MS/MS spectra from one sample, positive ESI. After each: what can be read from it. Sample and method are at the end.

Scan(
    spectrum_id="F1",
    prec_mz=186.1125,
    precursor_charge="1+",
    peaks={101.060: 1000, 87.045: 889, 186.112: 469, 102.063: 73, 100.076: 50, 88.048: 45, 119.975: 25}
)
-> Composition C9H16NO3+; not identified further. Confidence 0.99. Retention 7.2 min.
Annotated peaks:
  m/z 186.112 precursor
  m/z 101.060 C5H9O2+ loss of C4H7NO
  m/z 100.076 C5H10NO+ loss of C4H6O2
  m/z 87.045 C4H7O2+ loss of C5H9NO

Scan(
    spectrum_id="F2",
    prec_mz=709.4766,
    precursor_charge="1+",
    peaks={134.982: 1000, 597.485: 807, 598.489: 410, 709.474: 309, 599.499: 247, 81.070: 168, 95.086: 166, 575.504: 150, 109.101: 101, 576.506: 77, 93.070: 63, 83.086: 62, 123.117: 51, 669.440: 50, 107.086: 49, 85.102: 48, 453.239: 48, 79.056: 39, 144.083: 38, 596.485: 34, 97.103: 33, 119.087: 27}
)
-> C38H71NaO8P+; most likely C38H71O8P as [M+Na]+. No structure assigned. Likely class: Glycerophospholipids. Confidence 0.95. Retention 7.2 min.
Annotated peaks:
  m/z 709.474 precursor
  m/z 453.239 C22H39NaO6P+
  m/z 134.982 CH5NaO4P+
  m/z 123.117 C9H15+
  m/z 109.101 C8H13+
  m/z 107.086 C8H11+
  m/z 95.086 C7H11+
  m/z 93.070 C7H9+
  m/z 85.102 C6H13+
  m/z 83.086 C6H11+
  m/z 81.070 C6H9+
Chance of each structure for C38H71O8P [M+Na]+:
  0.30 CCCCCC=CCC=CCCCCCCCC(=O)OC(COC(=O)CCCCCCCCCCCCCCC)COP(=O)(O)OC
  0.05 CCCCCC=CCC=CCCCCCCCC(=O)OCC(COP(=O)(O)OC)OC(=O)CCCCCCCCCCCCCCC (in silico)
  0.04 CCCCCCC=CCC=CCCCCCCCC(=O)OC(COC(=O)CCCCCCCCCCCCCC)COP(=O)(O)OC
  0.03 CCCCCC=CCC=CCCCCCCCCCC(=O)OC(COC(=O)CCCCCCCCCCCCC)COP(=O)(O)OC
  0.58 other

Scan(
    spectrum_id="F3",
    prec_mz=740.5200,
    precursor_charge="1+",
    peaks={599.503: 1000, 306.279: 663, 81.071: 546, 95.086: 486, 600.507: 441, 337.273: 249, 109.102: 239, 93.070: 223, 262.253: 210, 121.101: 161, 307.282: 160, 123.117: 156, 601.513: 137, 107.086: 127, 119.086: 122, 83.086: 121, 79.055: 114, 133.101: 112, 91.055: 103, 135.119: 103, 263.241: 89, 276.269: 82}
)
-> Composition C41H75NO8P+; not identified further. Likely class: Glycerophospholipids. Confidence 0.99. Retention 7.1 min.
Annotated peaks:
  m/z 599.503 C39H67O4+
  m/z 337.273 C21H37O3+
  m/z 306.279 C20H36NO+
  m/z 276.269 C19H34N+
  m/z 262.253 C18H32N+
  m/z 133.101 C10H13+
  m/z 123.117 C9H15+
  m/z 121.101 C9H13+
  m/z 119.086 C9H11+
  m/z 109.102 C8H13+
  m/z 107.086 C8H11+
  m/z 95.086 C7H11+
  m/z 93.070 C7H9+
  m/z 91.055 C7H7+
  m/z 83.086 C6H11+
  m/z 81.071 C6H9+
  m/z 79.055 C6H7+

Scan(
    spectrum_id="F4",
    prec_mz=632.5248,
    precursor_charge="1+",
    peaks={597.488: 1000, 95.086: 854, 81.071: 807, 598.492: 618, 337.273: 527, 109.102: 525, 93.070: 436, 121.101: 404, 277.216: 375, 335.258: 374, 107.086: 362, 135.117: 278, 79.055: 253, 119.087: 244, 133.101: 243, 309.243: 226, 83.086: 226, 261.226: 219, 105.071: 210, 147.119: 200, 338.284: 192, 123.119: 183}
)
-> Fragments are those of a diacylglycerol. Mass fits DG 36:5, C39H66O5, as [M+NH4]+. Retention 7.1 min.
Annotated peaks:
  m/z 597.488 C39H65O4+ loss of H2O + NH3
  m/z 338.284 C24H36N+
  m/z 337.273 C21H37O3+
  m/z 335.258 C21H35O3+
  m/z 309.243 C19H33O3+
  m/z 277.216 C18H29O2+
  m/z 135.117 C10H15+
  m/z 133.101 C10H13+
  m/z 121.101 C9H13+
  m/z 109.102 C8H13+
  m/z 107.086 C8H11+
  m/z 105.071 C8H9+
  m/z 95.086 C7H11+
  m/z 93.070 C7H9+
  m/z 83.086 C6H11+
  m/z 81.071 C6H9+
  m/z 79.055 C6H7+

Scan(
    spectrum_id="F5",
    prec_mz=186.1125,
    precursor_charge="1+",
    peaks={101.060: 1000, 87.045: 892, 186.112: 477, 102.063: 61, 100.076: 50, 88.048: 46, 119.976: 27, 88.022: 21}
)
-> Composition C9H16NO3+; not identified further. Confidence 0.99. Retention 7.3 min.
Annotated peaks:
  m/z 186.112 precursor
  m/z 101.060 C5H9O2+ loss of C4H7NO
  m/z 100.076 C5H10NO+ loss of C4H6O2
  m/z 87.045 C4H7O2+ loss of C5H9NO

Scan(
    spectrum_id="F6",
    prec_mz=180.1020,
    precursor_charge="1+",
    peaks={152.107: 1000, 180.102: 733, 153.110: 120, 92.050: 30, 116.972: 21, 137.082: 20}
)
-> [M+H]+ of C10H13NO2: fusaric acid, CCCCc1ccc(C(=O)O)nc1, or an isomer much like it. Likely class: Pyridines and derivatives. Confidence 0.93. Retention 7.2 min.
Annotated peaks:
  m/z 180.102 precursor
  m/z 152.107 C9H14NO+ loss of CO
Chance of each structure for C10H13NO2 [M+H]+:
  0.48 fusaric acid, CCCCc1ccc(C(=O)O)nc1
  0.52 other

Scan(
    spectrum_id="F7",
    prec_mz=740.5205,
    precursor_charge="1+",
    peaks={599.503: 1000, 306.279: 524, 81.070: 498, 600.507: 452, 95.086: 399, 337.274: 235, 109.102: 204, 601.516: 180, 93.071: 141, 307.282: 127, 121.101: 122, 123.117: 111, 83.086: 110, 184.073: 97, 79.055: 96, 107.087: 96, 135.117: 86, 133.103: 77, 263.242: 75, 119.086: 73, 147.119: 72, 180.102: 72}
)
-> Composition C41H75NO8P+; not identified further. Likely class: Glycerophospholipids. Confidence 1.00. Retention 7.2 min.
Annotated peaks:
  m/z 599.503 C39H67O4+
  m/z 337.274 C21H37O3+
  m/z 306.279 C20H36NO+
  m/z 184.073 C5H15NO4P+
  m/z 180.102 C10H14NO2+
  m/z 135.117 C10H15+
  m/z 123.117 C9H15+
  m/z 121.101 C9H13+
  m/z 119.086 C9H11+
  m/z 109.102 C8H13+
  m/z 95.086 C7H11+
  m/z 83.086 C6H11+
  m/z 81.070 C6H9+
  m/z 79.055 C6H7+

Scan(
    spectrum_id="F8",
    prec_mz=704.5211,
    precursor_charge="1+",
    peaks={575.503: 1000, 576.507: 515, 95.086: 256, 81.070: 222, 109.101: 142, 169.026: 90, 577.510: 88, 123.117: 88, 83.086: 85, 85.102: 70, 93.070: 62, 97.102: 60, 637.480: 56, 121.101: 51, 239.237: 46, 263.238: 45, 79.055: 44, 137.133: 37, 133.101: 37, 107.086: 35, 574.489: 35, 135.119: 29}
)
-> Composition C38H75NO8P+; not identified further. Likely class: Glycerophospholipids. Confidence 1.00. Retention 7.1 min.
Annotated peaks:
  m/z 637.480 C34H70O8P+ loss of C4H5N
  m/z 575.503 C37H67O4+
  m/z 263.238 C18H31O+
  m/z 239.237 C16H31O+
  m/z 169.026 C4H10O5P+
  m/z 123.117 C9H15+
  m/z 121.101 C9H13+
  m/z 109.101 C8H13+
  m/z 97.102 C7H13+
  m/z 95.086 C7H11+
  m/z 93.070 C7H9+
  m/z 85.102 C6H13+
  m/z 83.086 C6H11+
  m/z 81.070 C6H9+
  m/z 79.055 C6H7+

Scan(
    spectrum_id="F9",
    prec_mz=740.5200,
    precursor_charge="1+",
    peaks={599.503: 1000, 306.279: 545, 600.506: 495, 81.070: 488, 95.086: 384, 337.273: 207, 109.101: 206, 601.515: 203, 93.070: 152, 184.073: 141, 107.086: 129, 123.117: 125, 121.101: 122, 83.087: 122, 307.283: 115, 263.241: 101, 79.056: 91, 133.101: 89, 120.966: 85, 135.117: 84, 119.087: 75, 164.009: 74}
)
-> Composition C41H75NO8P+; not identified further. Likely class: Glycerophospholipids. Confidence 1.00. Retention 7.3 min.
Annotated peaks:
  m/z 599.503 C39H67O4+
  m/z 337.273 C21H37O3+
  m/z 306.279 C20H36NO+
  m/z 184.073 C5H15NO4P+
  m/z 135.117 C10H15+
  m/z 133.101 C10H13+
  m/z 123.117 C9H15+
  m/z 121.101 C9H13+
  m/z 109.101 C8H13+
  m/z 107.086 C8H11+
  m/z 95.086 C7H11+
  m/z 93.070 C7H9+
  m/z 81.070 C6H9+

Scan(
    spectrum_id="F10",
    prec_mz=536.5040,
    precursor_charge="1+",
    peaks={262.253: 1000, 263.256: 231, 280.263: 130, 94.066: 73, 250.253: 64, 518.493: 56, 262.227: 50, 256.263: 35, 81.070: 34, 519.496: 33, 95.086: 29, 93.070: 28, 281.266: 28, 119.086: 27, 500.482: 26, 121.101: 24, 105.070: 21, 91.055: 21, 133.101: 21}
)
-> C34H66NO3+; most likely C34H65NO3 as [M+H]+. No structure assigned. Confidence 0.96. Retention 7.2 min.
Annotated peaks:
  m/z 518.493 C34H64NO2+ loss of H2O
  m/z 280.263 C18H34NO+
  m/z 262.253 C18H32N+
  m/z 250.253 C17H32N+
  m/z 94.066 C6H8N+

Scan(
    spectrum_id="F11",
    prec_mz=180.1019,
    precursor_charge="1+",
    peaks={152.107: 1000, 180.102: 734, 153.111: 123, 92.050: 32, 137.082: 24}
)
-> [M+H]+ of C10H13NO2: fusaric acid, CCCCc1ccc(C(=O)O)nc1, or an isomer much like it. Likely class: Pyridines and derivatives. Confidence 0.93. Retention 7.1 min.
Annotated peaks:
  m/z 180.102 precursor
  m/z 152.107 C9H14NO+ loss of CO
Chance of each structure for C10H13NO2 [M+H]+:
  0.48 fusaric acid, CCCCc1ccc(C(=O)O)nc1
  0.52 other

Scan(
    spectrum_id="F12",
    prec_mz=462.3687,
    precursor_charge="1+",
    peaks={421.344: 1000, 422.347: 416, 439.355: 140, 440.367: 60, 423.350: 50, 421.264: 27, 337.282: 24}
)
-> Unassigned. Retention 7.3 min.

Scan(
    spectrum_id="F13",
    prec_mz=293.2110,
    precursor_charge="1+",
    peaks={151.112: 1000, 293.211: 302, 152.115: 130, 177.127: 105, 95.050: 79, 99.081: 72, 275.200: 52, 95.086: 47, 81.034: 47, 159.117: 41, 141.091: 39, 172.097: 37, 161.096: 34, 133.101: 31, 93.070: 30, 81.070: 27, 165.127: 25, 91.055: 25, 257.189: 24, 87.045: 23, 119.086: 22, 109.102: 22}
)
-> Composition C18H29O3+; not identified further. Confidence 1.00. Retention 7.2 min.
Annotated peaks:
  m/z 293.211 precursor
  m/z 275.200 C18H27O2+ loss of H2O
  m/z 177.127 C12H17O+
  m/z 159.117 C12H15+
  m/z 151.112 C10H15O+
  m/z 99.081 C6H11O+
  m/z 95.086 C7H11+
  m/z 95.050 C6H7O+
  m/z 81.034 C5H5O+

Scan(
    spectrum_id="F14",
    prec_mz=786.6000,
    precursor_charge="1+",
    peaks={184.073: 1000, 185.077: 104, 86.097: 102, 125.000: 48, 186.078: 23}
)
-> [M+H]+ of PC 36:2, C44H84NO8P (rule-based lipid annotation). Retention 7.3 min.
Annotated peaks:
  m/z 184.073 C5H15NO4P+
  m/z 125.000 C2H6O4P+
  m/z 86.097 C5H12N+

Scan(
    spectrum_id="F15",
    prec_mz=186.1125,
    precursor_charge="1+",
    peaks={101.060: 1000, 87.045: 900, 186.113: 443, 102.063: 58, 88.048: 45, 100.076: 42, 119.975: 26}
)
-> Composition C9H16NO3+; not identified further. Confidence 0.99. Retention 7.1 min.
Annotated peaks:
  m/z 186.113 precursor
  m/z 101.060 C5H9O2+ loss of C4H7NO
  m/z 100.076 C5H10NO+ loss of C4H6O2
  m/z 87.045 C4H7O2+ loss of C5H9NO

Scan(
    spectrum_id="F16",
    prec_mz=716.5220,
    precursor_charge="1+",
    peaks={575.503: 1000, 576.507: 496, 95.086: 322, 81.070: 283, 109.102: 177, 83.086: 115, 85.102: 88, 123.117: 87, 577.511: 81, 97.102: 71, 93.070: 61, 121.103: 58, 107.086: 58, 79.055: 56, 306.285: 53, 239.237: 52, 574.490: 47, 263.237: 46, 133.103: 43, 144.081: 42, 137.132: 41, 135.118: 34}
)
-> Lipid: PE 34:2 (C39H74NO8P, [M+H]+). Sum composition; the individual chains are not resolved. Retention 7.3 min.
Annotated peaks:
  m/z 575.503 C37H67O4+
  m/z 263.237 C18H31O+
  m/z 239.237 C16H31O+
  m/z 144.081 C10H10N+
  m/z 137.132 C10H17+
  m/z 123.117 C9H15+
  m/z 109.102 C8H13+
  m/z 107.086 C8H11+
  m/z 97.102 C7H13+
  m/z 95.086 C7H11+
  m/z 93.070 C7H9+
  m/z 85.102 C6H13+
  m/z 83.086 C6H11+
  m/z 81.070 C6H9+
  m/z 79.055 C6H7+

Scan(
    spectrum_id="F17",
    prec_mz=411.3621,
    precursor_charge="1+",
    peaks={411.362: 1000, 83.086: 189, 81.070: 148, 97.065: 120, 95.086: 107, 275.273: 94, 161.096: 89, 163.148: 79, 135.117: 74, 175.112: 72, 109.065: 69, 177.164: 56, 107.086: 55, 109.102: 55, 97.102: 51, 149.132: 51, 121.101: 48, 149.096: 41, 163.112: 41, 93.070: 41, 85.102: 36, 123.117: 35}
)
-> C29H47O+; most likely C29H46O as [M+H]+. No structure assigned. Likely class: Steroids and steroid derivatives. Confidence 0.81. Retention 7.3 min.
Annotated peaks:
  m/z 411.362 precursor
  m/z 275.273 C20H35+
  m/z 177.164 C13H21+
  m/z 175.112 C12H15O+
  m/z 163.148 C12H19+
  m/z 163.112 C11H15O+
  m/z 161.096 C11H13O+
  m/z 149.132 C11H17+
  m/z 149.096 C10H13O+
  m/z 135.117 C10H15+
  m/z 123.117 C9H15+
  m/z 121.101 C9H13+
  m/z 109.102 C8H13+
  m/z 109.065 C7H9O+
  m/z 107.086 C8H11+
  m/z 97.102 C7H13+
  m/z 97.065 C6H9O+
  m/z 95.086 C7H11+
  m/z 93.070 C7H9+
  m/z 85.102 C6H13+
  m/z 83.086 C6H11+
  m/z 81.070 C6H9+
Chance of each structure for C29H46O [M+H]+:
  0.40 Stigmasta-4,6-dien-3-one, CCC(CCC(C)C1CCC2C3C=CC4=CC(=O)CCC4(C)C3CCC12C)C(C)C
  0.06 Stigmasta-3,5-dien-7-one, CCC(CCC(C)C1CCC2C3C(=O)C=C4C=CCCC4(C)C3CCC12C)C(C)C
  0.04 CCC(CCC(C)C1CCC2C3CC(=O)C4=CC=CCC4(C)C3CCC12C)C(C)C
  0.50 other

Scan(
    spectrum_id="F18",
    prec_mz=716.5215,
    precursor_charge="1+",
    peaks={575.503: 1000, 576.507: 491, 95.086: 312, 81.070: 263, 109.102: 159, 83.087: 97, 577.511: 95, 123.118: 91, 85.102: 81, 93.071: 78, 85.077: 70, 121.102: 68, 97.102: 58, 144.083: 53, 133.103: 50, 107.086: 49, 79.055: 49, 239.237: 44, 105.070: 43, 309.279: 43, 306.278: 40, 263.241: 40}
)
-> PE 34:2, C39H74NO8P, [M+H]+; phosphatidylethanolamine by its class-specific fragments. Retention 7.2 min.
Annotated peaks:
  m/z 575.503 C37H67O4+
  m/z 309.279 C20H37O2+
  m/z 239.237 C16H31O+
  m/z 121.102 C9H13+
  m/z 109.102 C8H13+
  m/z 107.086 C8H11+
  m/z 105.070 C8H9+
  m/z 97.102 C7H13+
  m/z 95.086 C7H11+
  m/z 93.071 C7H9+
  m/z 85.102 C6H13+
  m/z 81.070 C6H9+
  m/z 79.055 C6H7+

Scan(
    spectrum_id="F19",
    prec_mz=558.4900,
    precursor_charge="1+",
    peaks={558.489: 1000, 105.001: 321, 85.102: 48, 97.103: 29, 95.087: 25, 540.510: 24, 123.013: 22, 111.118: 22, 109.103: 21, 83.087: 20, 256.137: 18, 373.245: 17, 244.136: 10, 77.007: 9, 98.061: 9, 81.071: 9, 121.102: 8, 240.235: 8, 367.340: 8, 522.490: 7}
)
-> No confident match or formula. Retention 7.2 min.

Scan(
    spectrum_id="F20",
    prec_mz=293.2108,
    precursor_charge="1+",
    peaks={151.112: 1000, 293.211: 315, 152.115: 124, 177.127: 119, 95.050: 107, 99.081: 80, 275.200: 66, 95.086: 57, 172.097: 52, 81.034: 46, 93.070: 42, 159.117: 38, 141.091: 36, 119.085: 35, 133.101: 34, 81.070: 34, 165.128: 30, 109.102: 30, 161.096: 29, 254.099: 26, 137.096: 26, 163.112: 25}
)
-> Composition C18H29O3+; not identified further. Confidence 1.00. Retention 7.1 min.
Annotated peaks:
  m/z 293.211 precursor
  m/z 177.127 C12H17O+
  m/z 151.112 C10H15O+
  m/z 99.081 C6H11O+
  m/z 95.086 C7H11+
  m/z 95.050 C6H7O+
  m/z 93.070 C7H9+
  m/z 81.034 C5H5O+

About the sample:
Organism or sample type: Zea mays
MS platform: Q-Exactive
Study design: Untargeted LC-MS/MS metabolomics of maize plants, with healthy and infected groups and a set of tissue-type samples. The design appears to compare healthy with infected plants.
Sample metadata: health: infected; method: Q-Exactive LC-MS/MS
Project: 3D-Maize I
